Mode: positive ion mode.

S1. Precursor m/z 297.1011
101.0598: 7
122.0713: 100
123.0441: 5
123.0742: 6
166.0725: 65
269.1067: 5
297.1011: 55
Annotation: No annotation. Retention 0.4 min.

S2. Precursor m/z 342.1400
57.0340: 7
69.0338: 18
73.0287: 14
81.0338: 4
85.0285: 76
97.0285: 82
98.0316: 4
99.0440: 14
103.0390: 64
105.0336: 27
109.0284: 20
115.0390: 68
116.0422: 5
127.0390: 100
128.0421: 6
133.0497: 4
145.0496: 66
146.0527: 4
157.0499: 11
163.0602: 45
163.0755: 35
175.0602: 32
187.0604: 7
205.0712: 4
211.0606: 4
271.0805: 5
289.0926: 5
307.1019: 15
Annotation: C12H24NO10+; most likely C12H20O10 as [M+NH4]+. No structure assigned. Retention 0.4 min.
Fragment ions: 307.1019 C12H19O9+ loss of H2O + NH3; 289.0926 C12H17O8+ loss of 2 H2O + NH3; 271.0805 C12H15O7+ loss of H9NO3; 211.0606 C10H11O5+; 205.0712 C8H13O6+; 187.0604 C8H11O5+; 175.0602 C7H11O5+; 163.0755 C10H11O2+; 163.0602 C6H11O5+; 157.0499 C7H9O4+; 145.0496 C6H9O4+; 133.0497 C5H9O4+; 127.0390 C6H7O3+; 115.0390 C5H7O3+; 109.0284 C6H5O2+; 105.0336 C7H5O+; 103.0390 C4H7O3+; 99.0440 C5H7O2+; 97.0285 C5H5O2+; 85.0285 C4H5O2+; 81.0338 C5H5O+; 73.0287 C3H5O2+; 69.0338 C4H5O+; 57.0340 C3H5O+

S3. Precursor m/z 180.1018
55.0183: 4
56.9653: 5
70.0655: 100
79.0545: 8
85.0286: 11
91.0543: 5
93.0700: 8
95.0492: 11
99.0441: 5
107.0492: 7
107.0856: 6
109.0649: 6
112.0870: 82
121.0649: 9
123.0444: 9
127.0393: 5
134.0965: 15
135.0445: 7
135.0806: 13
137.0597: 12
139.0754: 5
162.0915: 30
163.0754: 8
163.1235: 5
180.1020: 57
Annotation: Ion formula C10H14NO2+; adduct and structure open. Retention 0.5 min.
Fragment ions: 180.1020 C10H14NO2+ (precursor); 163.0754 C10H11O2+ loss of NH3; 162.0915 C10H12NO+ loss of H2O; 139.0754 C8H11O2+ loss of C2H3N; 137.0597 C8H9O2+ loss of C2H5N; 135.0806 C9H11O+ loss of CH3NO; 135.0445 C8H7O2+ loss of C2H7N; 134.0965 C9H12N+ loss of CH2O2; 123.0444 C7H7O2+ loss of C3H7N; 121.0649 C8H9O+ loss of C2H5NO; 109.0649 C7H9O+ loss of C3H5NO; 107.0856 C8H11+ loss of C2H3NO2; 107.0492 C7H7O+ loss of C3H7NO; 99.0441 C5H7O2+ loss of C5H7N; 95.0492 C6H7O+ loss of C4H7NO; 93.0700 C7H9+ loss of C3H5NO2; 91.0543 C7H7+ loss of C3H7NO2; 85.0286 C4H5O2+ loss of C6H9N; 79.0545 C6H7+; 70.0655 C4H8N+; 55.0183 C3H3O+

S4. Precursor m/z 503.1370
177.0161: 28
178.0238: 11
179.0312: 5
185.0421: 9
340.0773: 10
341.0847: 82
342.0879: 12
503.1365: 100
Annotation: C19H28NaO14+; most likely C19H28O14 as [M+Na]+. No structure assigned. Likely class: Organooxygen compounds. Retention 0.4 min.
Fragment ions: 503.1365 C19H28NaO14+ (precursor); 341.0847 C13H18NaO9+; 340.0773 C13H17NaO9+•; 185.0421 C6H10NaO5+; 179.0312 C7H8NaO4+; 178.0238 C7H7NaO4+•; 177.0161 C7H6NaO4+
Possible structures for C19H28O14 [M+Na]+ (probability): COc1cc(O)cc(OC2OC(CO)C(O)C(O)C2O)c1OC1OC(CO)C(O)C(O)C1O (in silico) 11%; COc1c(OC2OC(CO)C(O)C(O)C2O)ccc(OC2OC(CO)C(O)C(O)C2O)c1O (in silico) 4%; COc1cc(OC2OC(CO)C(O)C(O)C2O)cc(O)c1OC1OC(CO)C(O)C(O)C1O (in silico) 4%; none of these 81%

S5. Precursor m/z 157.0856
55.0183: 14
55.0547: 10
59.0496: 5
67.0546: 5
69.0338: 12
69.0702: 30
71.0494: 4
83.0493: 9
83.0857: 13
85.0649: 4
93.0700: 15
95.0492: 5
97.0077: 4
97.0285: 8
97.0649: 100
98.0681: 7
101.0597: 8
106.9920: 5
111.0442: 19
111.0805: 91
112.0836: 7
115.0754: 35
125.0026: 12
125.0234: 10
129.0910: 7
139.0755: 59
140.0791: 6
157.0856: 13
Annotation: Ion formula C8H13O3+; adduct and structure open. Retention 0.5 min.
Fragment ions: 157.0856 C8H13O3+ (precursor); 139.0755 C8H11O2+ loss of H2O; 129.0910 C7H13O2+ loss of CO; 115.0754 C6H11O2+ loss of C2H2O; 111.0805 C7H11O+ loss of CH2O2; 111.0442 C6H7O2+ loss of C2H6O; 101.0597 C5H9O2+ loss of C3H4O; 97.0649 C6H9O+ loss of C2H4O2; 97.0285 C5H5O2+ loss of C3H8O; 95.0492 C6H7O+ loss of C2H6O2; 93.0700 C7H9+ loss of CH2O2 + H2O; 85.0649 C5H9O+ loss of C3H4O2; 83.0857 C6H11+ loss of C2H2O3; 83.0493 C5H7O+ loss of C3H6O2; 71.0494 C4H7O+ loss of C4H6O2; 69.0702 C5H9+ loss of C3H4O3; 69.0338 C4H5O+ loss of C4H8O2; 67.0546 C5H7+ loss of C3H6O3; 59.0496 C3H7O+ loss of C5H6O2; 55.0547 C4H7+; 55.0183 C3H3O+

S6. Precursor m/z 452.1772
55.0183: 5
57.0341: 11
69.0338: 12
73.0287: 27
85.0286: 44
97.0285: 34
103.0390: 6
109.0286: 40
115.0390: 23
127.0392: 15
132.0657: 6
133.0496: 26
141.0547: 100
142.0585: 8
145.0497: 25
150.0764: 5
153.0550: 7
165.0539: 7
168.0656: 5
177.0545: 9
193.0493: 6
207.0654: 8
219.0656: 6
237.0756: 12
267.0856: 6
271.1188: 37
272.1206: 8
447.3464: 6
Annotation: C18H30NO12+; most likely C18H26O12 as [M+NH4]+. No structure assigned. Retention 0.5 min.
Fragment ions: 271.1188 C13H19O6+; 237.0756 C12H13O5+; 219.0656 C12H11O4+; 207.0654 C11H11O4+; 193.0493 C10H9O4+; 177.0545 C10H9O3+; 168.0656 C8H10NO3+; 165.0539 C9H9O3+; 153.0550 C8H9O3+; 150.0764 C5H12NO4+; 145.0497 C6H9O4+; 141.0547 C7H9O3+; 133.0496 C5H9O4+; 127.0392 C6H7O3+; 115.0390 C5H7O3+; 109.0286 C6H5O2+; 103.0390 C4H7O3+; 97.0285 C5H5O2+; 85.0286 C4H5O2+; 73.0287 C3H5O2+; 69.0338 C4H5O+; 57.0341 C3H5O+; 55.0183 C3H3O+

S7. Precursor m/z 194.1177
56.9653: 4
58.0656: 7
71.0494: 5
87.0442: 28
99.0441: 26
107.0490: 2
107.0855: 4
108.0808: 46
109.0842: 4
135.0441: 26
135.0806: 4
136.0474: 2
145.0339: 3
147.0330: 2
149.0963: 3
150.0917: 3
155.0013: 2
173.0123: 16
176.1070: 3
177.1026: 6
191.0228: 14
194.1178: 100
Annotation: Ion formula C11H16NO2+; adduct and structure open. Retention 0.5 min.
Fragment ions: 194.1178 C11H16NO2+ (precursor); 176.1070 C11H14NO+ loss of H2O; 150.0917 C9H12NO+ loss of C2H4O; 149.0963 C10H13O+ loss of CH3NO; 135.0806 C9H11O+ loss of C2H5NO; 135.0441 C8H7O2+ loss of C3H9N; 108.0808 C7H10N+ loss of C4H6O2; 107.0855 C8H11+ loss of C3H5NO2; 107.0490 C7H7O+ loss of C4H9NO; 99.0441 C5H7O2+ loss of C6H9N; 87.0442 C4H7O2+; 71.0494 C4H7O+; 58.0656 C3H8N+

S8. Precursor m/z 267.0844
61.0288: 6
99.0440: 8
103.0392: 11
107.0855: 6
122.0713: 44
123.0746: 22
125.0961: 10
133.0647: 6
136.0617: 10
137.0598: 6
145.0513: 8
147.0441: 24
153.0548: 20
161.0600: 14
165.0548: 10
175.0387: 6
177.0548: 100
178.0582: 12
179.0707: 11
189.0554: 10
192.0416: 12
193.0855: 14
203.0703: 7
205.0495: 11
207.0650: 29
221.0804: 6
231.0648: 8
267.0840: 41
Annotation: Ion formula C11H16NaO6+; adduct and structure open. Another ion of the same compound would help confirm this. Retention 0.5 min.
Fragment ions: 267.0840 C11H16NaO6+ (precursor); 207.0650 C11H11O4+ loss of H5NaO2; 193.0855 C11H13O3+ loss of H3NaO3; 189.0554 C11H9O3+ loss of H7NaO3; 179.0707 C10H11O3+ loss of CH5NaO3; 177.0548 C10H9O3+ loss of CH7NaO3; 175.0387 C10H7O3+ loss of CH9NaO3; 165.0548 C9H9O3+; 161.0600 C10H9O2+; 153.0548 C8H9O3+; 147.0441 C9H7O2+; 137.0598 C8H9O2+; 133.0647 C9H9O+; 125.0961 C8H13O+; 107.0855 C8H11+; 103.0392 C4H7O3+; 99.0440 C5H7O2+; 61.0288 C2H5O2+

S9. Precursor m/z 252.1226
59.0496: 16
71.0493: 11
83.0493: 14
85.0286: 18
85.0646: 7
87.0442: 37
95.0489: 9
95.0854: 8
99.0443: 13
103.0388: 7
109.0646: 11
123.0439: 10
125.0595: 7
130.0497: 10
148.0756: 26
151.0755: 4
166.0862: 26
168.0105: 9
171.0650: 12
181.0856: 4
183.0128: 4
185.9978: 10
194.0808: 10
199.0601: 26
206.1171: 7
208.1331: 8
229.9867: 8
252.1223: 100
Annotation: Ion formula C13H18NO4+; adduct and structure open. Retention 0.4 min.
Fragment ions: 252.1223 C13H18NO4+ (precursor); 208.1331 C12H18NO2+ loss of CO2; 206.1171 C12H16NO2+ loss of CH2O2; 194.0808 C10H12NO3+ loss of C3H6O; 181.0856 C10H13O3+ loss of C3H5NO; 171.0650 C8H11O4+ loss of C5H7N; 166.0862 C9H12NO2+ loss of C4H6O2; 151.0755 C9H11O2+; 148.0756 C9H10NO+; 130.0497 C5H8NO3+; 125.0595 C7H9O2+; 123.0439 C7H7O2+; 109.0646 C7H9O+; 103.0388 C4H7O3+; 99.0443 C5H7O2+; 95.0854 C7H11+; 95.0489 C6H7O+; 87.0442 C4H7O2+; 85.0646 C5H9O+; 85.0286 C4H5O2+; 83.0493 C5H7O+; 71.0493 C4H7O+; 59.0496 C3H7O+

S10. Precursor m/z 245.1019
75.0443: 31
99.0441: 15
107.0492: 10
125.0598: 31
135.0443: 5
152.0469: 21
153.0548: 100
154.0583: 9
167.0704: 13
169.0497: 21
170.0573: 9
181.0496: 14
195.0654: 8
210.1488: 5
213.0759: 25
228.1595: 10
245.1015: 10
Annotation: C11H17O6+; most likely C11H16O6 as [M+H]+. No structure assigned. Retention 0.5 min.
Fragment ions: 245.1015 C11H17O6+ (precursor); 213.0759 C10H13O5+ loss of CH4O; 195.0654 C10H11O4+ loss of CH6O2; 181.0496 C9H9O4+ loss of C2H8O2; 169.0497 C8H9O4+ loss of C3H8O2; 167.0704 C9H11O3+ loss of C2H6O3; 153.0548 C8H9O3+ loss of C3H8O3; 152.0469 C8H8O3+•; 135.0443 C8H7O2+; 125.0598 C7H9O2+; 107.0492 C7H7O+; 99.0441 C5H7O2+; 75.0443 C3H7O2+

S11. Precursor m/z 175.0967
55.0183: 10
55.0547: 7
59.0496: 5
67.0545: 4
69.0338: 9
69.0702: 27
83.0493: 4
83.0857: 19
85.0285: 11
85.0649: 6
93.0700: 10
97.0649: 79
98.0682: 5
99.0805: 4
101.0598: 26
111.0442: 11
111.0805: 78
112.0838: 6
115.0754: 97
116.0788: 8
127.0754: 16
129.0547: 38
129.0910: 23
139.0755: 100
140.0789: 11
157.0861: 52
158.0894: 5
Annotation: C8H15O4+; most likely C8H14O4 as [M+H]+. No structure assigned. Retention 0.5 min.
Fragment ions: 157.0861 C8H13O3+ loss of H2O; 139.0755 C8H11O2+ loss of 2 H2O; 129.0910 C7H13O2+ loss of CH2O2; 129.0547 C6H9O3+ loss of C2H6O; 127.0754 C7H11O2+ loss of CH4O2; 115.0754 C6H11O2+ loss of C2H4O2; 111.0805 C7H11O+ loss of CH2O2 + H2O; 111.0442 C6H7O2+ loss of C2H8O2; 101.0598 C5H9O2+ loss of C3H6O2; 99.0805 C6H11O+ loss of C2H4O3; 97.0649 C6H9O+ loss of C2H6O3; 93.0700 C7H9+ loss of CH6O4; 85.0649 C5H9O+ loss of C3H6O3; 85.0285 C4H5O2+ loss of C4H10O2; 83.0857 C6H11+ loss of C2H4O4; 83.0493 C5H7O+ loss of C3H8O3; 69.0702 C5H9+; 69.0338 C4H5O+; 67.0545 C5H7+; 59.0496 C3H7O+; 55.0547 C4H7+; 55.0183 C3H3O+

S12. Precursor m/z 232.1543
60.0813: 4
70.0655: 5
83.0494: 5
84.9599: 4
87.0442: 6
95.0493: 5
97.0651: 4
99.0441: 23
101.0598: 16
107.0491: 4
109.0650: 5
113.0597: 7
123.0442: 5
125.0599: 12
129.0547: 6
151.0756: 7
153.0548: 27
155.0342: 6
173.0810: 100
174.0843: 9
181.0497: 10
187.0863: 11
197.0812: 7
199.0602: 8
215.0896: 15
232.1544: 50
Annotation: Ion formula C11H22NO4+; adduct and structure open. Retention 0.5 min.
Fragment ions: 232.1544 C11H22NO4+ (precursor); 173.0810 C8H13O4+ loss of C3H9N; 151.0756 C9H11O2+ loss of C2H11NO2; 129.0547 C6H9O3+; 125.0599 C7H9O2+; 123.0442 C7H7O2+; 113.0597 C6H9O2+; 109.0650 C7H9O+; 107.0491 C7H7O+; 101.0598 C5H9O2+; 99.0441 C5H7O2+; 97.0651 C6H9O+; 95.0493 C6H7O+; 87.0442 C4H7O2+; 83.0494 C5H7O+; 70.0655 C4H8N+; 60.0813 C3H10N+

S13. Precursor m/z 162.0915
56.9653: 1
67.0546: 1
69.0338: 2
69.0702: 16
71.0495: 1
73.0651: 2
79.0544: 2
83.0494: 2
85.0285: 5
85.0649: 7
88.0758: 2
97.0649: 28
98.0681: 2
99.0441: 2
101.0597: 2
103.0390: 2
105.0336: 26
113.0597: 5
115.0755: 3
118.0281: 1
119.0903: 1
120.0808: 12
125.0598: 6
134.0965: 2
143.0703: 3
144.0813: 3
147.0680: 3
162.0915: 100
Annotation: C10H12NO+; most likely C10H11NO as [M+H]+. No structure assigned. Retention 0.4 min.
Fragment ions: 162.0915 C10H12NO+ (precursor); 144.0813 C10H10N+ loss of H2O; 134.0965 C9H12N+ loss of CO; 120.0808 C8H10N+ loss of C2H2O; 118.0281 C7H4NO+ loss of C3H8; 105.0336 C7H5O+ loss of C3H7N; 97.0649 C6H9O+ loss of C4H3N; 85.0649 C5H9O+ loss of C5H3N; 83.0494 C5H7O+ loss of C5H5N; 79.0544 C6H7+ loss of C4H5NO; 73.0651 C4H9O+ loss of C6H3N; 71.0495 C4H7O+ loss of C6H5N; 69.0702 C5H9+ loss of C5H3NO; 69.0338 C4H5O+ loss of C6H7N; 67.0546 C5H7+ loss of C5H5NO

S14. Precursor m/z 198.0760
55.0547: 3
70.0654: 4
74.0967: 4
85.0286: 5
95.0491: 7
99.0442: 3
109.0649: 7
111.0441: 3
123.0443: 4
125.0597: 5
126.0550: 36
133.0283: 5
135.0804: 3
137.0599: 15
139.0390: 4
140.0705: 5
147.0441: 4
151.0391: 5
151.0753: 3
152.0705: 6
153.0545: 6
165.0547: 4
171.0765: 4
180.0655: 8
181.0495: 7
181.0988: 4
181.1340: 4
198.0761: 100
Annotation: C9H12NO4+; most likely C9H11NO4 as [M+H]+. No structure assigned. Retention 0.4 min.
Fragment ions: 198.0761 C9H12NO4+ (precursor); 181.0495 C9H9O4+ loss of NH3; 180.0655 C9H10NO3+ loss of H2O; 153.0545 C8H9O3+ loss of CH3NO; 152.0705 C8H10NO2+ loss of CH2O2; 151.0391 C8H7O3+ loss of CH5NO; 140.0705 C7H10NO2+ loss of C2H2O2; 139.0390 C7H7O3+ loss of C2H5NO; 137.0599 C8H9O2+ loss of CH3NO2; 133.0283 C8H5O2+ loss of CH7NO2; 126.0550 C6H8NO2+ loss of C3H4O2; 125.0597 C7H9O2+ loss of C2H3NO2; 123.0443 C7H7O2+ loss of C2H5NO2; 111.0441 C6H7O2+ loss of C3H5NO2; 109.0649 C7H9O+ loss of C2H3NO3; 99.0442 C5H7O2+ loss of C4H5NO2; 95.0491 C6H7O+; 85.0286 C4H5O2+; 70.0654 C4H8N+; 55.0547 C4H7+

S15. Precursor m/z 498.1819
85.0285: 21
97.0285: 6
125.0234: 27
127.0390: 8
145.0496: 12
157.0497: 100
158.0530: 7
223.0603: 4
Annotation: Level 3: related to the [M+NH4]+ ion of Orcinol gentiobioside, Cc1cc(O)cc(OC2OC(COC3OC(CO)C(O)C(O)C3O)C(O)C(O)C2O)c1, with +O2 (+31.9898 Da). Formula C19H28O14, [M+NH4]+. Likely change: two more oxygens. The scaffold is a hypothesis. Retention 0.4 min.
Fragment ions: 223.0603 C11H11O5+; 157.0497 C7H9O4+; 145.0496 C6H9O4+; 127.0390 C6H7O3+; 97.0285 C5H5O2+; 85.0285 C4H5O2+

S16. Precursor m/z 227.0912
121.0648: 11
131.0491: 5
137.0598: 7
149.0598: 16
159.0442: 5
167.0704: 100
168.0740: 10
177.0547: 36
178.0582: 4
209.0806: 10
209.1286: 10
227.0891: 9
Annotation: C11H15O5+; most likely C11H14O5 as [M+H]+. No structure assigned. Retention 0.5 min.
Fragment ions: 227.0891 C11H15O5+ (precursor); 209.0806 C11H13O4+ loss of H2O; 177.0547 C10H9O3+ loss of CH6O2; 167.0704 C9H11O3+ loss of C2H4O2; 159.0442 C10H7O2+ loss of CH8O3; 149.0598 C9H9O2+ loss of C2H6O3; 137.0598 C8H9O2+ loss of C3H6O3; 131.0491 C9H7O+ loss of C2H8O4; 121.0648 C8H9O+

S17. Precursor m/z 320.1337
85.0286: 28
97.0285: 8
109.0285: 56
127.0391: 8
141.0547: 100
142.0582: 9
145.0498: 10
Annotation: C13H22NO8+; most likely C13H18O8 as [M+NH4]+. No structure assigned. Likely class: Organooxygen compounds. Retention 0.5 min.
Fragment ions: 145.0498 C6H9O4+; 141.0547 C7H9O3+; 127.0391 C6H7O3+; 109.0285 C6H5O2+; 97.0285 C5H5O2+; 85.0286 C4H5O2+
Possible structures for C13H18O8 [M+NH4]+ (probability): Methoxybenzenediol + O-Hex, COc1cc(O)ccc1OC1OC(CO)C(O)C(O)C1O 26%; COc1cc(O)cc(OC2OC(CO)C(O)C(O)C2O)c1 13%; Tachioside, COc1cc(OC2OC(CO)C(O)C(O)C2O)ccc1O 12%; COc1ccc(O)c(OC2OC(CO)C(O)C(O)C2O)c1 7%; COc1c(O)cccc1OC1OC(CO)C(O)C(O)C1O 6%; none of these 36%

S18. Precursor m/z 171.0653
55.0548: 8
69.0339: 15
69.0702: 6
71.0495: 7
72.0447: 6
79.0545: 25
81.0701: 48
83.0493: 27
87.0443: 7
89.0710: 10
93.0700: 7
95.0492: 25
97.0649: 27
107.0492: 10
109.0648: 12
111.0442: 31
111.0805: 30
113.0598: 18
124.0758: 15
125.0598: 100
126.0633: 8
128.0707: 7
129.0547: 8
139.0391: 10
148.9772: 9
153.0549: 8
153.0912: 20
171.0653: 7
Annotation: Ion formula C8H11O4+; adduct and structure open. May be an in-source fragment. Retention 0.6 min.
Fragment ions: 171.0653 C8H11O4+ (precursor); 153.0549 C8H9O3+ loss of H2O; 139.0391 C7H7O3+ loss of CH4O; 129.0547 C6H9O3+ loss of C2H2O; 125.0598 C7H9O2+ loss of CH2O2; 113.0598 C6H9O2+ loss of C2H2O2; 111.0442 C6H7O2+ loss of C2H4O2; 109.0648 C7H9O+ loss of CH2O3; 107.0492 C7H7O+ loss of CH2O2 + H2O; 97.0649 C6H9O+ loss of C2H2O3; 95.0492 C6H7O+ loss of C2H4O3; 93.0700 C7H9+ loss of CH2O4; 87.0443 C4H7O2+ loss of C4H4O2; 83.0493 C5H7O+ loss of C3H4O3; 81.0701 C6H9+ loss of C2H2O4; 79.0545 C6H7+ loss of C2H4O4; 71.0495 C4H7O+; 69.0702 C5H9+; 69.0339 C4H5O+; 55.0548 C4H7+

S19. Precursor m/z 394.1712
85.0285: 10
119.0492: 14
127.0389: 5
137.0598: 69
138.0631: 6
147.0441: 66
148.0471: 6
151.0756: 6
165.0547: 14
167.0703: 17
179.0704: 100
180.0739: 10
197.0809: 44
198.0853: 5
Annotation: C16H28NO10+; most likely C16H24O10 as [M+NH4]+. No structure assigned. Retention 0.4 min.
Fragment ions: 197.0809 C10H13O4+; 179.0704 C10H11O3+; 167.0703 C9H11O3+; 165.0547 C9H9O3+; 151.0756 C9H11O2+; 147.0441 C9H7O2+; 137.0598 C8H9O2+; 127.0389 C6H7O3+; 119.0492 C8H7O+; 85.0285 C4H5O2+
Possible structures for C16H24O10 [M+NH4]+ (probability): Guaiacylglycerol 2-glucoside, COc1cc(C(O)C(CO)OC2OC(CO)C(O)C(O)C2O)ccc1O 6%; COc1cc(C(O)C(O)CO)ccc1OC1OC(CO)C(O)C(O)C1O 6%; none of these 88%

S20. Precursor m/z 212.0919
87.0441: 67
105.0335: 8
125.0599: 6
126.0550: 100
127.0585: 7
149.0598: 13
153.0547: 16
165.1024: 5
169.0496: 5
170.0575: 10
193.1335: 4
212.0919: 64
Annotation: Ion formula C10H14NO4+; adduct and structure open. Retention 0.4 min.
Fragment ions: 212.0919 C10H14NO4+ (precursor); 169.0496 C8H9O4+ loss of C2H5N; 153.0547 C8H9O3+ loss of C2H5NO; 149.0598 C9H9O2+ loss of CH5NO2; 126.0550 C6H8NO2+ loss of C4H6O2; 125.0599 C7H9O2+ loss of C3H5NO2; 105.0335 C7H5O+; 87.0441 C4H7O2+
Possible structures for C10H13NO4 [M+H]+ (probability): 4-(3-hydroxy-2-methyl-4-oxo-1-pyridinyl)butanoic acid, Cc1c(O)c(=O)ccn1CCCC(=O)O 27%; none of these 73%

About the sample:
Species: Homo sapiens
Acquired on: Q Exactive
Study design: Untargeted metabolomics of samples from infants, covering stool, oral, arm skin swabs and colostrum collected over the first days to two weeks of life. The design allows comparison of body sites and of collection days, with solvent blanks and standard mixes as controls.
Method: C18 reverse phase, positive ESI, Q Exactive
Extract: ethanol-water (9:1)
Material: oral cavity swab
Time: day 2
MassIVE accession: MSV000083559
